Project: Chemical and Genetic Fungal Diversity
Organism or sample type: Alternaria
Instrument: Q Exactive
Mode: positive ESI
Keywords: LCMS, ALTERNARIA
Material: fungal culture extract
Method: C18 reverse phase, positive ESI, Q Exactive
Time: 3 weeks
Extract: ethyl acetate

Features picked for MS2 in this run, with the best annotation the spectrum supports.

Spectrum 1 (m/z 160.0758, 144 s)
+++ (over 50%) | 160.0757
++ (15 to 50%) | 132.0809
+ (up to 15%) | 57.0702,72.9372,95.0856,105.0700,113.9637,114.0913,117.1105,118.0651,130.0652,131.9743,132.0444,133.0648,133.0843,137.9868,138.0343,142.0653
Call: Composition C10H10NO+; not identified further.
Peak formulas, by exact mass: 105.0700: C8H9+; 118.0651: C8H8N+; 130.0652: C9H8N+; 132.0444: C8H6NO+; 132.0809: C9H10N+; 133.0648: C9H9O+; 142.0653: C10H8N+; 160.0757: precursor

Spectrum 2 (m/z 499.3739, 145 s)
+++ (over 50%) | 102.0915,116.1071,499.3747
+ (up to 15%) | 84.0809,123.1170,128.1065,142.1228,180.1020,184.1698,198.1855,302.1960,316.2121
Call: Likely formula C27H50N2O6 ([M+H]+, ion C27H51N2O6+).
Peak formulas, by exact mass: 84.0809: C5H10N+; 102.0915: C5H12NO+; 116.1071: C6H14NO+; 123.1170: C9H15+; 128.1065: C7H14NO+; 142.1228: C8H16NO+; 180.1020: C10H14NO2+; 184.1698: C11H22NO+; 198.1855: C12H24NO+; 302.1960: C15H28NO5+; 316.2121: C16H30NO5+; 499.3747: precursor

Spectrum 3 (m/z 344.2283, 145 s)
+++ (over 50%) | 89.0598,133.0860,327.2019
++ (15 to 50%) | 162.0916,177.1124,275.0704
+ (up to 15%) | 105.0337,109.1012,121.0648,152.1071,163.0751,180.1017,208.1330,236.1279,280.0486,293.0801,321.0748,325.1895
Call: Best structure, with high confidence: heptaethylene glycol, OCCOCCOCCOCCOCCOCCOCCO (C14H30O8, [M+NH4]+). Class: Organooxygen compounds.
Candidates for C14H30O8 [M+NH4]+, with the chance of each: heptaethylene glycol, OCCOCCOCCOCCOCCOCCOCCO 0.90; other 0.10
Peak formulas, by exact mass: 89.0598: C4H9O2+; 105.0337: C7H5O+; 109.1012: C8H13+; 121.0648: C8H9O+; 133.0860: C6H13O3+; 152.1071: C9H14NO+; 162.0916: C10H12NO+; 163.0751: C10H11O2+; 177.1124: C8H17O4+; 180.1017: C10H14NO2+; 327.2019: C14H31O8+

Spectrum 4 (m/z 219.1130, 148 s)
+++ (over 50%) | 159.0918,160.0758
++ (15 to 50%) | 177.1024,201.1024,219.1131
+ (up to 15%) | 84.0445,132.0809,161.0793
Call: Likely formula C12H14N2O2 ([M+H]+, ion C12H15N2O2+). Class: Indoles and derivatives.
Candidates for C12H14N2O2 [M+H]+, with the chance of each: N-Acetylserotonin, CC(=O)NCCc1c[nH]c2ccc(O)cc12 0.11; 3a-acetoxyl-1,2,3,3a,8,8a-hexahydropyrrolo-[2,3-b]indol, CC(=O)OC12CCNC1Nc1ccccc12 0.03; other 0.86
Peak formulas, by exact mass: 84.0445: C4H6NO+; 132.0809: C9H10N+; 159.0918: C10H11N2+; 160.0758: C10H10NO+; 177.1024: C10H13N2O+; 201.1024: C12H13N2O+; 219.1131: precursor

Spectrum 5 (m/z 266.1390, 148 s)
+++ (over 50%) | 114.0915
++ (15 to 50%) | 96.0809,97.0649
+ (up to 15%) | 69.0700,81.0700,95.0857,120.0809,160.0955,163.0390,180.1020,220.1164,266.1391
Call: Tentative composition C14H20NO4+.
Peak formulas, by exact mass: 69.0700: C5H9+; 81.0700: C6H9+; 95.0857: C7H11+; 96.0809: C6H10N+; 97.0649: C6H9O+; 114.0915: C6H12NO+; 120.0809: C8H10N+; 163.0390: C9H7O3+; 180.1020: C10H14NO2+; 266.1391: precursor

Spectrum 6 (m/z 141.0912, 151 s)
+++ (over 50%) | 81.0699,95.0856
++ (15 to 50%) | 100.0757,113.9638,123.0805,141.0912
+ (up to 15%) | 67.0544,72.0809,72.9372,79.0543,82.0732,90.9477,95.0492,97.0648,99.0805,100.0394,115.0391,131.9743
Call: Composition C8H13O2+; not identified further.
Peak formulas, by exact mass: 67.0544: C5H7+; 79.0543: C6H7+; 81.0699: C6H9+; 95.0492: C6H7O+; 95.0856: C7H11+; 97.0648: C6H9O+; 99.0805: C6H11O+; 123.0805: C8H11O+; 141.0912: precursor

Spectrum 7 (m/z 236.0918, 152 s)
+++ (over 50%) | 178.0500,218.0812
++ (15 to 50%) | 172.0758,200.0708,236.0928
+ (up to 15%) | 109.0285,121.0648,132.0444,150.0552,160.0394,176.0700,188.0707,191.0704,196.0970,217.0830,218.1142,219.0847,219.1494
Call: Likely formula C12H13NO4 ([M+H]+, ion C12H14NO4+).
Peak formulas, by exact mass: 109.0285: C6H5O2+; 121.0648: C8H9O+; 132.0444: C8H6NO+; 150.0552: C8H8NO2+; 160.0394: C9H6NO2+; 172.0758: C11H10NO+; 176.0700: C10H10NO2+; 178.0500: C9H8NO3+; 188.0707: C11H10NO2+; 191.0704: C11H11O3+; 200.0708: C12H10NO2+; 218.0812: C12H12NO3+; 236.0928: precursor

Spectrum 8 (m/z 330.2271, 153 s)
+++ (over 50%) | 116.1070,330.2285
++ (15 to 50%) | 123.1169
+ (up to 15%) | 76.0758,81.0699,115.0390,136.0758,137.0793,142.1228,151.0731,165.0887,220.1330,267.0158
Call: Likely formula C17H31NO5 ([M+H]+, ion C17H32NO5+). Class: Fatty Acyls.
Candidates for C17H31NO5 [M+H]+, with the chance of each: COCCN1C(C)(C)CC(OC(=O)CCCC(=O)O)CC1(C)C (in silico) 0.09; COCCN1C(C)(C)CC(OC(=O)CCC(=O)OC)CC1(C)C (in silico) 0.06; other 0.85
Peak formulas, by exact mass: 76.0758: C3H10NO+; 81.0699: C6H9+; 115.0390: C5H7O3+; 116.1070: C6H14NO+; 123.1169: C9H15+; 136.0758: C8H10NO+; 142.1228: C8H16NO+; 330.2285: precursor

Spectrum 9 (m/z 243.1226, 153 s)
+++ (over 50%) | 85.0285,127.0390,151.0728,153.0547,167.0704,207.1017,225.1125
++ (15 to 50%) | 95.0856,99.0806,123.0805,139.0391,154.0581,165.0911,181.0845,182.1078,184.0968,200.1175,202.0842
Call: Likely formula C12H18O5 ([M+H]+, ion C12H19O5+).
Candidates for C12H18O5 [M+H]+, with the chance of each: Cc1cc(O)c(C(O)CCC(C)(C)O)c(=O)o1 (in silico) 0.13; other 0.87
Peak formulas, by exact mass: 85.0285: C4H5O2+; 95.0856: C7H11+; 99.0806: C6H11O+; 123.0805: C8H11O+; 127.0390: C6H7O3+; 139.0391: C7H7O3+; 153.0547: C8H9O3+; 165.0911: C10H13O2+; 167.0704: C9H11O3+; 207.1017: C12H15O3+; 225.1125: C12H17O4+

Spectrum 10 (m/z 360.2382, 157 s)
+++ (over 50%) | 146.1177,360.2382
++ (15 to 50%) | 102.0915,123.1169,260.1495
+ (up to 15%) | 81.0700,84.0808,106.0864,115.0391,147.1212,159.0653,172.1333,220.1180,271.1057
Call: Likely formula C18H33NO6 ([M+H]+, ion C18H34NO6+). Class: Fatty Acyls.
Candidates for C18H33NO6 [M+H]+, with the chance of each: COC(=O)CCC(=O)OCCOCCN1C(C)(C)CC(O)CC1(C)C (in silico) 0.13; COC(=O)CCC(=O)OC1CC(C)(C)N(OCC(C)(C)O)C(C)(C)C1 0.07; other 0.80
Peak formulas, by exact mass: 81.0700: C6H9+; 84.0808: C5H10N+; 102.0915: C5H12NO+; 106.0864: C4H12NO2+; 115.0391: C5H7O3+; 123.1169: C9H15+; 146.1177: C7H16NO2+; 159.0653: C7H11O4+; 172.1333: C9H18NO2+; 220.1180: C9H18NO5+; 260.1495: C12H22NO5+; 360.2382: precursor

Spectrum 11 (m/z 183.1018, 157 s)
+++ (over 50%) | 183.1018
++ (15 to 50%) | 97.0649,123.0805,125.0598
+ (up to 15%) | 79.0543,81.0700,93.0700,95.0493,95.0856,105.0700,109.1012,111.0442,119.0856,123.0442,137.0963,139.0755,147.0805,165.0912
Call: Composition C10H15O3+; not identified further.
Peak formulas, by exact mass: 79.0543: C6H7+; 81.0700: C6H9+; 93.0700: C7H9+; 95.0493: C6H7O+; 95.0856: C7H11+; 97.0649: C6H9O+; 105.0700: C8H9+; 109.1012: C8H13+; 111.0442: C6H7O2+; 119.0856: C9H11+; 123.0442: C7H7O2+; 123.0805: C8H11O+; 125.0598: C7H9O2+; 137.0963: C9H13O+; 139.0755: C8H11O2+; 147.0805: C10H11O+; 165.0912: C10H13O2+; 183.1018: precursor

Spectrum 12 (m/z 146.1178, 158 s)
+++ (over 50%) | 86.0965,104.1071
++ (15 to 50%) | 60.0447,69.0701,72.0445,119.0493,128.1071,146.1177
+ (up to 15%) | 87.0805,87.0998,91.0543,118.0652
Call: Composition C7H16NO2+; not identified further. Possibly formed in the source. Possibly an in-source product of 10.
Peak formulas, by exact mass: 60.0447: C2H6NO+; 69.0701: C5H9+; 72.0445: C3H6NO+; 86.0965: C5H12N+; 87.0805: C5H11O+; 104.1071: C5H14NO+; 128.1071: C7H14NO+; 146.1177: precursor
